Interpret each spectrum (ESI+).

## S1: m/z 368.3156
57.0701 723 C4H9+
67.0543 316 C5H7+
71.0856 736 C5H11+
81.0699 761 C6H9+
83.0854 344 C6H11+
95.0852 680 C7H11+
109.1013 368 C8H13+
141.1273 259 C9H17O+
211.1700 204
212.1638 373 C12H22NO2+
324.3266 864 C21H42NO+ (loss of CO2)
327.0771 273
327.2295 295
333.2780 999 C22H37O2+ (loss of H2O + NH3)
Best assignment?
Ion formula C22H42NO3+; adduct and structure open. Retention 440 s.

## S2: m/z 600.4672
57.0674 46
57.0702 240 C4H9+
71.0855 234 C5H11+
85.1011 261 C6H13+
89.0595 999 C4H9O2+
117.0911 61 C6H13O2+
130.0855 60
133.0860 407 C6H13O3+
177.1123 123 C8H17O4+
Best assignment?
Ion formula C30H66NO10+; adduct and structure open. Retention 436 s.

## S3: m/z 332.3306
58.0653 147 C3H8N+
91.0541 409 C7H7+
92.0576 12
149.0593 26
240.2681 257 C16H34N+ (loss of C7H8)
241.2717 24
332.3305 999 C23H42N+ (precursor)
Annotation?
Ion formula C23H42N+; adduct and structure open. Retention 420 s.

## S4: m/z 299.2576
57.0701 547 C4H9+
69.0699 827 C5H9+
71.0854 473 C5H11+
81.0698 610 C6H9+
83.0854 994 C6H11+
85.1010 422 C6H13+
89.0595 374
95.0854 870 C7H11+
97.1011 999 C7H13+
109.1009 492 C8H13+
111.1167 531 C8H15+
113.0958 458 C7H13O+
123.1165 364 C9H15+
299.2556 804 C18H35O3+ (precursor)
What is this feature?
Ion formula C18H35O3+; adduct and structure open. Retention 435 s.

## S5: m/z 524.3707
86.0964 89 C5H12N+
104.1069 772 C5H14NO+
105.1104 25
124.9997 25
146.0350 21
184.0731 999 C5H15NO4P+
506.3604 71 C26H53NO6P+ (loss of H2O)
510.0823 21
524.3727 306 C26H55NO7P+ (precursor)
Annotation?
Lipid: LPC 18:0 (C26H54NO7P, [M+H]+). Retention 428 s.

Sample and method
MS platform: Q Exactive
Method: C18 positive ESI Q Exactive Plus
Run type: blank
Data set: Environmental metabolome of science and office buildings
